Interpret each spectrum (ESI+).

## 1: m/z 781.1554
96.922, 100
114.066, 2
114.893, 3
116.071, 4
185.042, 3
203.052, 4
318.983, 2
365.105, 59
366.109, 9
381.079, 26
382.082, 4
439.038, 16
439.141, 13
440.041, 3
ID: Unassigned. Elutes at 0.3 min.

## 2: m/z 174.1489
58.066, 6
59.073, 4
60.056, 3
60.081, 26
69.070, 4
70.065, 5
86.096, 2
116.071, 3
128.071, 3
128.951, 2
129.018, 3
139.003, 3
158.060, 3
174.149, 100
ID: The ion is C9H20NO2+. Elutes at 0.5 min.
Assigned peaks: m/z 174.149 C9H20NO2+ (precursor); m/z 116.071 C5H10NO2+; m/z 86.096 C5H12N+; m/z 70.065 C4H8N+; m/z 69.070 C5H9+; m/z 60.081 C3H10N+; m/z 58.066 C3H8N+

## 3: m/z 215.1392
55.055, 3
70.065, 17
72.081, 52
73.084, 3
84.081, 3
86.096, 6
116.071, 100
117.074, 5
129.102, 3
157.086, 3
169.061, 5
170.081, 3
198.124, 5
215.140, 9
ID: Putatively Valylproline (C10H18N2O3, [M+H]+): CC(C)C(N)C(=O)N1CCCC1C(=O)O. Compound class: Organic acids and derivatives > Carboxylic acids and derivatives. Elutes at 0.5 min.
Assigned peaks: m/z 215.140 C10H19N2O3+ (precursor); m/z 170.081 C8H12NO3+; m/z 129.102 C6H13N2O+; m/z 116.071 C5H10NO2+ (piece *N1CCCC1C(=O)O); m/z 86.096 C5H12N+; m/z 84.081 C5H10N+; m/z 72.081 C4H10N+ valine immonium; m/z 70.065 C4H8N+ pyrrolinium (proline/pyrrolidine immonium); m/z 55.055 C4H7+

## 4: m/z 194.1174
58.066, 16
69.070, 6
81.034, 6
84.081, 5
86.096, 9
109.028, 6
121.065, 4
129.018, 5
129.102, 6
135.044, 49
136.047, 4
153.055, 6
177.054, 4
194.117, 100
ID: The ion is C11H16NO2+. Elutes at 0.5 min.
Ranked candidates for C11H16NO2 [M]+: 0.30 (4-carboxyphenyl)methyl-trimethylazanium, C[N+](C)(C)Cc1ccc(C(=O)O)cc1; 0.04 (3-carboxyphenyl)methyl-trimethylazanium, C[N+](C)(C)Cc1cccc(C(=O)O)c1; 0.66 none of these
Assigned peaks: m/z 194.117 C11H16NO2+ (precursor); m/z 135.044 C8H7O2+; m/z 121.065 C8H9O+; m/z 109.028 C6H5O2+; m/z 86.096 C5H12N+; m/z 84.081 C5H10N+; m/z 81.034 C5H5O+; m/z 69.070 C5H9+; m/z 58.066 C3H8N+

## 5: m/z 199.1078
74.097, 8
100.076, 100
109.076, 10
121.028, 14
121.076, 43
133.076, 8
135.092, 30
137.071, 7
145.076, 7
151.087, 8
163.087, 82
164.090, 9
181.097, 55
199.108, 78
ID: Ion C9H15N2O3+, likely [M+H]+ of C9H14N2O3; structure open. Elutes at 0.5 min.
Ranked candidates for C9H14N2O3 [M+H]+: 0.36 2-Methyl-3-(2',3',4'-trihydroxybutyl)pyrazine, Cc1nccnc1CC(O)C(O)CO; 0.13 4-(6-methylpyrazin-2-yl)butane-1,2,3-triol, Cc1cncc(CC(O)C(O)CO)n1; 0.51 none of these
Assigned peaks: m/z 199.108 C9H15N2O3+ (precursor); m/z 181.097 C9H13N2O2+; m/z 163.087 C9H11N2O+; m/z 151.087 C8H11N2O+; m/z 145.076 C9H9N2+; m/z 137.071 C7H9N2O+; m/z 135.092 C8H11N2+; m/z 133.076 C8H9N2+; m/z 121.076 C7H9N2+; m/z 121.028 C7H5O2+; m/z 109.076 C6H9N2+; m/z 100.076 C5H10NO+; m/z 74.097 C4H12N+

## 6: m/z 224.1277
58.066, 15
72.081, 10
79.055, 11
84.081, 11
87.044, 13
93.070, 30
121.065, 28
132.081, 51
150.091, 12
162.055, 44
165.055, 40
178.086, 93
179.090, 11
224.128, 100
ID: The ion is C12H18NO3+. Elutes at 0.6 min.
Assigned peaks: m/z 224.128 C12H18NO3+ (precursor); m/z 178.086 C10H12NO2+; m/z 165.055 C9H9O3+; m/z 162.055 C9H8NO2+; m/z 150.091 C9H12NO+; m/z 132.081 C9H10N+; m/z 121.065 C8H9O+; m/z 93.070 C7H9+; m/z 87.044 C4H7O2+; m/z 84.081 C5H10N+; m/z 79.055 C6H7+; m/z 72.081 C4H10N+; m/z 58.066 C3H8N+

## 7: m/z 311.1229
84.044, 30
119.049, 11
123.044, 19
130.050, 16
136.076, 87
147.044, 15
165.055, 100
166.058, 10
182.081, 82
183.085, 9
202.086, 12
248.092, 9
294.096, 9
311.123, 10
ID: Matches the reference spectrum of Glutamyltyrosine. Formula C14H18N2O6, ion [M+H]+, structure NC(CCC(O)=NC(Cc1ccc(O)cc1)C(=O)O)C(=O)O. (Organic acids and derivatives > Carboxylic acids and derivatives). Elutes at 0.6 min.
Assigned peaks: m/z 311.123 C14H19N2O6+ (precursor); m/z 294.096 C14H16NO6+; m/z 248.092 C13H14NO4+; m/z 202.086 C12H12NO2+; m/z 182.081 C9H12NO3+; m/z 165.055 C9H9O3+ (piece *C(Cc1ccc(O)cc1)C(=O)O); m/z 147.044 C9H7O2+; m/z 136.076 C8H10NO+ tyrosine immonium; m/z 130.050 C5H8NO3+; m/z 123.044 C7H7O2+; m/z 119.049 C8H7O+; m/z 84.044 C4H6NO+

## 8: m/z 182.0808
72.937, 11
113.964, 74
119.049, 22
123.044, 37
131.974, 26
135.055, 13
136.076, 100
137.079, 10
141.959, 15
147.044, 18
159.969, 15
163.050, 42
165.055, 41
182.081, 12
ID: C9H11NO3, seen as [M+H]+; assigned to Tyrosine, NC(Cc1ccc(O)cc1)C(=O)O. Class: Carboxylic acids and derivatives. Elutes at 0.6 min.
Ranked candidates for C9H11NO3 [M+H]+: 0.92 Tyrosine, NC(Cc1ccc(O)cc1)C(=O)O; 0.08 none of these
Assigned peaks: m/z 182.081 C9H12NO3+ (precursor); m/z 165.055 C9H9O3+; m/z 147.044 C9H7O2+; m/z 136.076 C8H10NO+ tyrosine immonium; m/z 123.044 C7H7O2+; m/z 119.049 C8H7O+

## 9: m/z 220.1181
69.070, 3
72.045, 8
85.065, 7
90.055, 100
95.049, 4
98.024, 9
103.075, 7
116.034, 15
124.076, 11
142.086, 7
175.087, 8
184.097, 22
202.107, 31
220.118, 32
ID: Level 2: pantothenic acid | C9H17NO5 | [M+H]+ | C(O)(C(=O)NCCC(=O)O)C(C)(C)CO. Class: Organic oxygen compounds / Organooxygen compounds. Elutes at 0.6 min.
Assigned peaks: m/z 220.118 C9H18NO5+ (precursor); m/z 202.107 C9H16NO4+; m/z 184.097 C9H14NO3+; m/z 142.086 C7H12NO2+; m/z 124.076 C7H10NO+; m/z 116.034 C4H6NO3+ (piece *C(=O)NCCC(=O)O); m/z 103.075 C5H11O2+ (piece *C(O)C(C)(C)CO); m/z 98.024 C4H4NO2+; m/z 95.049 C6H7O+; m/z 90.055 C3H8NO2+; m/z 85.065 C5H9O+; m/z 72.045 C3H6NO+; m/z 69.070 C5H9+

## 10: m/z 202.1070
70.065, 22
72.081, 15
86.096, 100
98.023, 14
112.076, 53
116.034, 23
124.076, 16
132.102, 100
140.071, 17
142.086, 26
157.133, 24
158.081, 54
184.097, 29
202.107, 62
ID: The ion is C9H16NO4+. Elutes at 0.6 min.
Assigned peaks: m/z 202.107 C9H16NO4+ (precursor); m/z 184.097 C9H14NO3+; m/z 158.081 C7H12NO3+; m/z 142.086 C7H12NO2+; m/z 140.071 C7H10NO2+; m/z 132.102 C6H14NO2+; m/z 124.076 C7H10NO+; m/z 116.034 C4H6NO3+; m/z 112.076 C6H10NO+; m/z 98.023 C4H4NO2+; m/z 86.096 C5H12N+; m/z 72.081 C4H10N+; m/z 70.065 C4H8N+

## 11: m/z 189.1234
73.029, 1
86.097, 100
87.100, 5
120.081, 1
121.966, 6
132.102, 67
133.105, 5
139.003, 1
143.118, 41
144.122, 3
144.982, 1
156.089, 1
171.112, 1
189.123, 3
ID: The ion is C8H17N2O3+. Class: Carboxylic acids and derivatives. Elutes at 0.7 min.
Assigned peaks: m/z 189.123 C8H17N2O3+ (precursor); m/z 143.118 C7H15N2O+; m/z 132.102 C6H14NO2+; m/z 86.097 C5H12N+

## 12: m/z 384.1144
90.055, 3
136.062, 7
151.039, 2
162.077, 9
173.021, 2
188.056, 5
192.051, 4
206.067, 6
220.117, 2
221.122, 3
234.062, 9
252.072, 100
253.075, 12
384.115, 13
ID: Putatively S-N6-succinyladenosine (C14H17N5O8, [M+H]+): O=C(O)CC(Nc1ncnc2c1ncn2C1OC(CO)C(O)C1O)C(=O)O. Compound class: Nucleosides, nucleotides, and analogues / Purine nucleosides. Elutes at 0.7 min.
Assigned peaks: m/z 384.115 C14H18N5O8+ (precursor); m/z 252.072 C9H10N5O4+ (piece *n1cnc2c(NC(CC(=O)O)C(=O)O)ncnc21); m/z 206.067 C8H8N5O2+; m/z 192.051 C7H6N5O2+; m/z 162.077 C7H8N5+; m/z 136.062 C5H6N5+ protonated adenine

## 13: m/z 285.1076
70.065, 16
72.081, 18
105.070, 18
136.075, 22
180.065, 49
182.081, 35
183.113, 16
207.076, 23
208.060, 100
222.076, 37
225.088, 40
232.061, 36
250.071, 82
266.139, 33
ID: The ion is C12H17N2O6+. Elutes at 0.7 min.
Assigned peaks: m/z 250.071 C12H12NO5+; m/z 232.061 C12H10NO4+; m/z 225.088 C10H13N2O4+; m/z 222.076 C11H12NO4+; m/z 208.060 C10H10NO4+; m/z 207.076 C10H11N2O3+; m/z 183.113 C9H15N2O2+; m/z 182.081 C9H12NO3+; m/z 180.065 C9H10NO3+; m/z 136.075 C8H10NO+; m/z 105.070 C8H9+; m/z 72.081 C4H10N+; m/z 70.065 C4H8N+

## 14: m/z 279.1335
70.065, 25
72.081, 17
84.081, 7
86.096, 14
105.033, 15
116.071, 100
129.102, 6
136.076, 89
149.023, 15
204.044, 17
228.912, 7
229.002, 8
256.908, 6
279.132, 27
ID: Tentative: tyrosyl-proline (C14H18N2O4, [M+H]+), NC(Cc1ccc(O)cc1)C(=O)N1CCCC1C(=O)O, or a close isomer. Class: Organic acids and derivatives / Carboxylic acids and derivatives. Elutes at 0.8 min.
Assigned peaks: m/z 279.132 C14H19N2O4+ (precursor); m/z 149.023 C8H5O3+; m/z 136.076 C8H10NO+; m/z 116.071 C5H10NO2+; m/z 86.096 C5H12N+; m/z 70.065 C4H8N+

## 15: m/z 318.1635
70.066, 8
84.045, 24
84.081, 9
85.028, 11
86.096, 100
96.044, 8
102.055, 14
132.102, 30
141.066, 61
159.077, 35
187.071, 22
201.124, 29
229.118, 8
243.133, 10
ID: Ion C13H24N3O6+, likely [M+H]+ of C13H23N3O6; structure open. Elutes at 0.8 min.
Ranked candidates for C13H23N3O6 [M+H]+: 0.09 Glu-Gly-Ile, CCC(C)C(NC(=O)CNC(=O)C(N)CCC(=O)O)C(=O)O; 0.04 Glu-Gly-Leu, CC(C)CC(NC(=O)CNC(=O)C(N)CCC(=O)O)C(=O)O; 0.04 Gly-Glu-Ile, CCC(C)C(NC(=O)C(CCC(=O)O)NC(=O)CN)C(=O)O; 0.03 Gly-Glu-Leu, CC(C)CC(NC(=O)C(CCC(=O)O)NC(=O)CN)C(=O)O; 0.80 none of these
Assigned peaks: m/z 243.133 C11H19N2O4+; m/z 229.118 C10H17N2O4+; m/z 201.124 C9H17N2O3+; m/z 187.071 C7H11N2O4+; m/z 159.077 C6H11N2O3+; m/z 141.066 C6H9N2O2+; m/z 132.102 C6H14NO2+; m/z 102.055 C4H8NO2+; m/z 96.044 C5H6NO+; m/z 86.096 C5H12N+; m/z 85.028 C4H5O2+; m/z 84.081 C5H10N+; m/z 84.045 C4H6NO+; m/z 70.066 C4H8N+

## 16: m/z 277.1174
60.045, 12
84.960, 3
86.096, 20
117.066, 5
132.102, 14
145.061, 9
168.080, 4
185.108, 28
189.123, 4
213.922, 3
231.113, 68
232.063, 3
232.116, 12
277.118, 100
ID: Ion C14H17N2O4+, likely [M+H]+ of C14H16N2O4; structure open. Class: Carboxylic acids and derivatives. Elutes at 0.8 min.
Assigned peaks: m/z 277.118 C14H17N2O4+ (precursor); m/z 231.113 C13H15N2O2+; m/z 185.108 C12H13N2+; m/z 168.080 C12H10N+; m/z 145.061 C5H9N2O3+; m/z 117.066 C4H9N2O2+; m/z 86.096 C5H12N+; m/z 60.045 C2H6NO+

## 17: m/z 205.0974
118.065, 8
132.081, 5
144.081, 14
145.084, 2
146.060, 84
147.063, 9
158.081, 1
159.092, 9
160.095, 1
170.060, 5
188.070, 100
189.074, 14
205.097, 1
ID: C11H12N2O2, seen as [M+H]+. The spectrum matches Tryptophan, NC(Cc1c[nH]c2ccccc12)C(=O)O (MSI level 2). Alternative with the same formula: O=C(O)CNCc1c[nH]c2ccccc12. Compound class: Indoles and derivatives. Elutes at 0.9 min.
Assigned peaks: m/z 205.097 C11H13N2O2+ (precursor); m/z 188.070 C11H10NO2+; m/z 170.060 C11H8NO+; m/z 159.092 C10H11N2+; m/z 146.060 C9H8NO+; m/z 144.081 C10H10N+; m/z 132.081 C9H10N+; m/z 118.065 C8H8N+

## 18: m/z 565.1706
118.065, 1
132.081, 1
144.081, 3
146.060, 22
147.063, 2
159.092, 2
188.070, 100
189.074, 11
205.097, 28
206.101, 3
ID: No annotation. Elutes at 1.0 min.

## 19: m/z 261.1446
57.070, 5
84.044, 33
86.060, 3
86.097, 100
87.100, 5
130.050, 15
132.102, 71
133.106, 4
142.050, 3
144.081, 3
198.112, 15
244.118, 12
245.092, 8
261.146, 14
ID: C11H20N2O5, seen as [M+H]+. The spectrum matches gamma-Glutamylleucine, CC(C)CC(NC(=O)CCC(N)C(=O)O)C(=O)O (MSI level 2). Isomers are not excluded. (Organic acids and derivatives / Carboxylic acids and derivatives). Elutes at 1.2 min.
Assigned peaks: m/z 261.146 C11H21N2O5+ (precursor); m/z 244.118 C11H18NO5+; m/z 198.112 C10H16NO3+; m/z 142.050 C6H8NO3+; m/z 132.102 C6H14NO2+; m/z 130.050 C5H8NO3+; m/z 86.097 C5H12N+; m/z 86.060 C4H8NO+; m/z 84.044 C4H6NO+

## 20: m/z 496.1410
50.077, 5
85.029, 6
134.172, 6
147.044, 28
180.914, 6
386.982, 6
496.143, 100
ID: No annotation. Elutes at 1.2 min.

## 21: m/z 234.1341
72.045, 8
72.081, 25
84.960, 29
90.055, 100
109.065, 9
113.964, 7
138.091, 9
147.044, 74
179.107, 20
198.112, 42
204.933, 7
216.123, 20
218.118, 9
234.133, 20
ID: Ion C10H20NO5+, likely [M+H]+ of C10H19NO5; structure open. Elutes at 1.3 min.
Ranked candidates for C10H19NO5 [M+H]+: 0.45 CC(O)C(C)(C)C(O)C(=O)NCCC(=O)O; 0.55 none of these
Assigned peaks: m/z 234.133 C10H20NO5+ (precursor); m/z 216.123 C10H18NO4+; m/z 198.112 C10H16NO3+; m/z 138.091 C8H12NO+; m/z 109.065 C7H9O+; m/z 90.055 C3H8NO2+; m/z 72.081 C4H10N+; m/z 72.045 C3H6NO+

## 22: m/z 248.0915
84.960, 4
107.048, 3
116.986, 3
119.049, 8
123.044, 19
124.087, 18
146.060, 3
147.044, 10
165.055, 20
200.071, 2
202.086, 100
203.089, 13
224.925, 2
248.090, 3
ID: Ion C13H14NO4+, likely [M+H]+ of C13H13NO4; structure open. Elutes at 1.3 min.
Ranked candidates for C13H13NO4 [M+H]+: 0.40 2-(but-2-ynoylamino)-3-(4-hydroxyphenyl)propanoic acid, CC#CC(=O)NC(Cc1ccc(O)cc1)C(=O)O; 0.60 none of these
Assigned peaks: m/z 248.090 C13H14NO4+ (precursor); m/z 202.086 C12H12NO2+; m/z 165.055 C9H9O3+; m/z 147.044 C9H7O2+; m/z 123.044 C7H7O2+; m/z 119.049 C8H7O+

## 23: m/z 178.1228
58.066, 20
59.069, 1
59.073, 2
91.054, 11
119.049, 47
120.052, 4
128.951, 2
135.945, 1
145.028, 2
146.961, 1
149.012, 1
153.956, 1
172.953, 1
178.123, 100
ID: The ion is C11H16NO+. Class: Benzene and substituted derivatives. Elutes at 1.3 min.
Ranked candidates for C11H16NO [M]+: 0.34 (3-formylphenyl)methyl-trimethylazanium, C[N+](C)(C)Cc1cccc(C=O)c1; 0.27 (2-formylphenyl)methyl-trimethylazanium, C[N+](C)(C)Cc1ccccc1C=O; 0.16 trimethyl(phenacyl)azanium, C[N+](C)(C)CC(=O)c1ccccc1; 0.04 (4-formylphenyl)methyl-trimethylazanium, C[N+](C)(C)Cc1ccc(C=O)cc1; 0.19 none of these
Assigned peaks: m/z 178.123 C11H16NO+ (precursor); m/z 119.049 C8H7O+; m/z 91.054 C7H7+; m/z 58.066 C3H8N+

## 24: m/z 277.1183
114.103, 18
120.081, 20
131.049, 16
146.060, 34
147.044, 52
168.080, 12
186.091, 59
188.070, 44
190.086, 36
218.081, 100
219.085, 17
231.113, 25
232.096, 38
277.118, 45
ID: Ion C14H17N2O4+, likely [M+H]+ of C14H16N2O4; structure open. Elutes at 1.4 min.
Assigned peaks: m/z 277.118 C14H17N2O4+ (precursor); m/z 232.096 C13H14NO3+; m/z 231.113 C13H15N2O2+; m/z 218.081 C12H12NO3+; m/z 190.086 C11H12NO2+; m/z 188.070 C11H10NO2+; m/z 186.091 C12H12NO+; m/z 168.080 C12H10N+; m/z 147.044 C9H7O2+; m/z 146.060 C9H8NO+; m/z 131.049 C9H7O+; m/z 120.081 C8H10N+

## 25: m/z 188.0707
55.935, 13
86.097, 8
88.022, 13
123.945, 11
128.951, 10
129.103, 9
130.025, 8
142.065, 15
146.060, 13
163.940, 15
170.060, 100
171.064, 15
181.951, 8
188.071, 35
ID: The ion is C11H10NO2+. Possibly formed in the source. Elutes at 1.7 min.
Assigned peaks: m/z 188.071 C11H10NO2+ (precursor); m/z 170.060 C11H8NO+; m/z 146.060 C9H8NO+; m/z 142.065 C10H8N+

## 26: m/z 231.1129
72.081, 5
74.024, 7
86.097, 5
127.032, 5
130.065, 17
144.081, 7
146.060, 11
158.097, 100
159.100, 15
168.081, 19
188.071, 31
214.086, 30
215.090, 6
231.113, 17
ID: Tetrahydroharman-3-carboxylic acid, C13H14N2O2, [M+H]+, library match (level 2). SMILES CC1NC(C(=O)O)Cc2c1[nH]c1ccccc21 No standard was run, so an isomer is possible. Belongs to Alkaloids and derivatives / Harmala alkaloids. Elutes at 1.7 min.
Assigned peaks: m/z 231.113 C13H15N2O2+ (precursor); m/z 214.086 C13H12NO2+; m/z 188.071 C11H10NO2+; m/z 168.081 C12H10N+; m/z 158.097 C11H12N+; m/z 146.060 C9H8NO+; m/z 144.081 C10H10N+; m/z 130.065 C9H8N+ indolylmethyl (quinolinium); m/z 74.024 C2H4NO2+

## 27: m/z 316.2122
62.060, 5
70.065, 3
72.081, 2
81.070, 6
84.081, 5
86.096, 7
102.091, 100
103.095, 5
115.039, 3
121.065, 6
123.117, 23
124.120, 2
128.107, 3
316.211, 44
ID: Ion C16H30NO5+, likely [M+H]+ of C16H29NO5; structure open. Class: Fatty Acyls. Elutes at 1.8 min.
Ranked candidates for C16H29NO5 [M+H]+: 0.11 COC(=O)CCC(=O)OCCN1C(C)(C)CC(O)CC1(C)C; 0.03 CC1(C)CC(OC(=O)CCCC(=O)O)CC(C)(C)N1CCO (in silico); 0.03 COC(=O)CCC(=O)OC1CC(C)(C)N(CCO)C(C)(C)C1 (in silico); 0.83 none of these
Assigned peaks: m/z 316.211 C16H30NO5+ (precursor); m/z 123.117 C9H15+; m/z 121.065 C8H9O+; m/z 102.091 C5H12NO+; m/z 86.096 C5H12N+; m/z 84.081 C5H10N+; m/z 81.070 C6H9+; m/z 62.060 C2H8NO+

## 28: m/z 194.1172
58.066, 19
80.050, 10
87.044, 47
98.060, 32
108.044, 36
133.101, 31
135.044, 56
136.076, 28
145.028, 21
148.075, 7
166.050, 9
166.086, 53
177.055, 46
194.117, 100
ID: The ion is C11H16NO2+. Elutes at 1.8 min.
Ranked candidates for C11H15NO2 [M+H]+: 0.20 3,4-Methylenedioxy-N-methylamphetamine (MDMA), CNC(C)Cc1ccc2c(c1)OCO2; 0.03 2-oxa-4-azatetracyclo[6.3.1.16,10.01,5]tridecan-3-one, O=C1NC2C3CC4CC(C3)CC2(C4)O1; 0.77 none of these
Assigned peaks: m/z 194.117 C11H16NO2+ (precursor); m/z 166.086 C9H12NO2+; m/z 148.075 C9H10NO+; m/z 136.076 C8H10NO+; m/z 135.044 C8H7O2+; m/z 133.101 C10H13+; m/z 108.044 C6H6NO+; m/z 98.060 C5H8NO+; m/z 87.044 C4H7O2+; m/z 80.050 C5H6N+; m/z 58.066 C3H8N+

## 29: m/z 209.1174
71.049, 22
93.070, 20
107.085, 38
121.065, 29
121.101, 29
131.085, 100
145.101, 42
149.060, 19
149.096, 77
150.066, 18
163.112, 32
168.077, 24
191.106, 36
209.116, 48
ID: The ion is C12H17O3+. Elutes at 1.8 min.
Assigned peaks: m/z 209.116 C12H17O3+ (precursor); m/z 191.106 C12H15O2+; m/z 163.112 C11H15O+; m/z 149.096 C10H13O+; m/z 149.060 C9H9O2+; m/z 145.101 C11H13+; m/z 131.085 C10H11+; m/z 121.101 C9H13+; m/z 121.065 C8H9O+; m/z 107.085 C8H11+; m/z 93.070 C7H9+; m/z 71.049 C4H7O+

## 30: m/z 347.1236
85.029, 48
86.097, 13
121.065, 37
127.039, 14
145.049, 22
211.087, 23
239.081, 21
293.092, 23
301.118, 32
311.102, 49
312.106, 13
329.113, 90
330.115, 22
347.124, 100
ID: Ion C17H19N2O6+, likely [M+H]+ of C17H18N2O6; structure open. Elutes at 1.8 min.
Assigned peaks: m/z 347.124 C17H19N2O6+ (precursor); m/z 329.113 C17H17N2O5+; m/z 311.102 C17H15N2O4+; m/z 301.118 C16H17N2O4+; m/z 293.092 C17H13N2O3+; m/z 239.081 C14H11N2O2+; m/z 211.087 C13H11N2O+; m/z 145.049 C6H9O4+; m/z 127.039 C6H7O3+; m/z 121.065 C8H9O+; m/z 86.097 C5H12N+; m/z 85.029 C4H5O2+

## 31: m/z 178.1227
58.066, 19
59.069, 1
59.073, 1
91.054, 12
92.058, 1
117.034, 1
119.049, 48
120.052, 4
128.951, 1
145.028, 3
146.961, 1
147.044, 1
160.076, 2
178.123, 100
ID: The ion is C11H16NO+. Class: Benzene and substituted derivatives. Elutes at 1.9 min.
Ranked candidates for C11H16NO [M]+: 0.18 (3-formylphenyl)methyl-trimethylazanium, C[N+](C)(C)Cc1cccc(C=O)c1; 0.18 (2-formylphenyl)methyl-trimethylazanium, C[N+](C)(C)Cc1ccccc1C=O; 0.16 trimethyl(phenacyl)azanium, C[N+](C)(C)CC(=O)c1ccccc1; 0.04 (4-formylphenyl)methyl-trimethylazanium, C[N+](C)(C)Cc1ccc(C=O)cc1; 0.44 none of these
Assigned peaks: m/z 178.123 C11H16NO+ (precursor); m/z 119.049 C8H7O+; m/z 91.054 C7H7+; m/z 58.066 C3H8N+

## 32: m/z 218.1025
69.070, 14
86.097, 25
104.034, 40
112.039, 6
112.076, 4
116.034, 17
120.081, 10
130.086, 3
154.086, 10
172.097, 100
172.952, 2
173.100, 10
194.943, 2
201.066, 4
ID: Ion C9H16NO5+, likely [M+H]+ of C9H15NO5; structure open. Class: Carboxylic acids and derivatives. Elutes at 1.9 min.
Ranked candidates for C9H15NO5 [M+H]+: 0.19 2-[(2-carboxyacetyl)amino]-3-methylpentanoic acid, CCC(C)C(NC(=O)CC(=O)O)C(=O)O (in silico); 0.81 none of these
Assigned peaks: m/z 172.097 C8H14NO3+; m/z 154.086 C8H12NO2+; m/z 120.081 C8H10N+; m/z 116.034 C4H6NO3+; m/z 112.076 C6H10NO+; m/z 112.039 C5H6NO2+; m/z 104.034 C3H6NO3+; m/z 86.097 C5H12N+; m/z 69.070 C5H9+

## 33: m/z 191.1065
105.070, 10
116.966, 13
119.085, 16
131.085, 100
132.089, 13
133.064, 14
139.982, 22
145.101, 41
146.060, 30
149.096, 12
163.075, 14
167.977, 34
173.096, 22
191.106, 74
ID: The ion is C12H15O2+. Elutes at 2.0 min.
Assigned peaks: m/z 191.106 C12H15O2+ (precursor); m/z 173.096 C12H13O+; m/z 163.075 C10H11O2+; m/z 149.096 C10H13O+; m/z 145.101 C11H13+; m/z 133.064 C9H9O+; m/z 131.085 C10H11+; m/z 119.085 C9H11+; m/z 105.070 C8H9+

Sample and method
Species: Mus musculus
Instrument: Q Exactive
Study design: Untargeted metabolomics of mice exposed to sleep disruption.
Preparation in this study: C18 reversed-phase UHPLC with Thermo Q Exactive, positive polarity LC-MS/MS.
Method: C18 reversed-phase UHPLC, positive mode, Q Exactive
Strain: C57BL/6N
Treatment: sleep disruption (group not specified)
Data set: ONR MouseStudy
Tags: Sleep disruption
MassIVE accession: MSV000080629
